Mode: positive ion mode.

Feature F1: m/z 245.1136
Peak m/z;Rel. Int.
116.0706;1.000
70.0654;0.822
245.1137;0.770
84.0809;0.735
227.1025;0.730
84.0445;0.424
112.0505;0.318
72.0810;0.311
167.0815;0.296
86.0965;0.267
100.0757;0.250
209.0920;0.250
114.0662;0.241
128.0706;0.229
C10H17N2O5+; most likely C10H16N2O5 as [M+H]+. No structure assigned. Likely class: Carboxylic acids and derivatives. Eluted at 0.3 min.
Chance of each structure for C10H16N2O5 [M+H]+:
  Glu-Pro, NC(CCC(=O)O)C(=O)N1CCCC1C(=O)O, p=33%
  gamma-Glutamylproline, NC(CCC(=O)N1CCCC1C(=O)O)C(=O)O, p=3%
  none of these, p=64%
Assigned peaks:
  70.0654: C4H8N+
  72.0810: C4H10N+
  84.0445: C4H6NO+
  84.0809: C5H10N+
  86.0965: C5H12N+
  100.0757: C5H10NO+
  116.0706: C5H10NO2+
  128.0706: C6H10NO2+
  167.0815: C8H11N2O2+ loss of C2H6O3
  209.0920: C10H13N2O3+ loss of 2 H2O
  227.1025: C10H15N2O4+ loss of H2O
  245.1137: C10H17N2O5+ (precursor)

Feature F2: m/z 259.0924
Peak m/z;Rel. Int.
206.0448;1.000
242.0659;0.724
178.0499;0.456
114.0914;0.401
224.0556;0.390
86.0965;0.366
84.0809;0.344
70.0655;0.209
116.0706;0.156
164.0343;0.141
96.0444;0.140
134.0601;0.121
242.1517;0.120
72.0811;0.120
Composition C10H15N2O6+; not identified further. Eluted at 0.5 min.
Assigned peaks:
  70.0655: C4H8N+
  72.0811: C4H10N+
  84.0809: C5H10N+
  86.0965: C5H12N+
  96.0444: C5H6NO+
  114.0914: C6H12NO+
  116.0706: C5H10NO2+
  134.0601: C8H8NO+
  164.0343: C8H6NO3+ loss of C2H9NO3
  178.0499: C9H8NO3+ loss of CH7NO3
  206.0448: C10H8NO4+ loss of 2 H2O + NH3
  224.0556: C10H10NO5+ loss of H2O + NH3
  242.0659: C10H12NO6+ loss of NH3

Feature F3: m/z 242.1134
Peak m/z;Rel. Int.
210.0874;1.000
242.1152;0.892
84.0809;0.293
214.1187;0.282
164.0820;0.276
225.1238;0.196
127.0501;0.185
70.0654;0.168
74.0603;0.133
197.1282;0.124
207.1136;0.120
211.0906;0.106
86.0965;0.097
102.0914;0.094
Unknown. Eluted at 0.5 min.

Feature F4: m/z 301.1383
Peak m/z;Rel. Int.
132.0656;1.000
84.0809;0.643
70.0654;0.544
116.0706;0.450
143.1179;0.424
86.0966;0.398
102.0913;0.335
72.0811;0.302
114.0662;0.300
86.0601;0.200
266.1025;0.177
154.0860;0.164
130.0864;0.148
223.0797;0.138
C13H21N2O6+; most likely C13H20N2O6 as [M+H]+. No structure assigned. Likely class: Carboxylic acids and derivatives. Eluted at 0.7 min.
Assigned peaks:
  70.0654: C4H8N+
  72.0811: C4H10N+
  84.0809: C5H10N+
  86.0601: C4H8NO+
  86.0966: C5H12N+
  102.0913: C5H12NO+
  116.0706: C5H10NO2+
  130.0864: C6H12NO2+
  132.0656: C5H10NO3+
  143.1179: C7H15N2O+
  154.0860: C8H12NO2+
  266.1025: C13H16NO5+ loss of H2O + NH3

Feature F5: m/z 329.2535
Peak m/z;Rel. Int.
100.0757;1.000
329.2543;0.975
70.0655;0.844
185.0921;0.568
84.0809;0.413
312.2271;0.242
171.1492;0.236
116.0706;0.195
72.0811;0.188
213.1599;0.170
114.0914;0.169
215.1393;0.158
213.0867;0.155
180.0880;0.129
Ion formula probably C16H33N4O3+. Eluted at 0.7 min.
Assigned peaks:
  70.0655: C4H8N+
  72.0811: C4H10N+
  84.0809: C5H10N+
  100.0757: C5H10NO+
  114.0914: C6H12NO+
  116.0706: C5H10NO2+
  171.1492: C9H19N2O+
  185.0921: C8H13N2O3+
  213.1599: C11H21N2O2+
  215.1393: C10H19N2O3+
  312.2271: C16H30N3O3+ loss of NH3
  329.2543: C16H33N4O3+ (precursor)

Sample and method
Sample origin: Mus musculus
Instrument: Q Exactive
Preparation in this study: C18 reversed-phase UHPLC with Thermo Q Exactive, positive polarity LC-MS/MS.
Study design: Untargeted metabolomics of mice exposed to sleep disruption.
Strain: C57BL/6N
Treatment: sleep disruption (group not specified)
Method: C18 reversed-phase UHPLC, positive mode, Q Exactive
Title: ONR MouseStudy
Keywords: Sleep disruption
Accession: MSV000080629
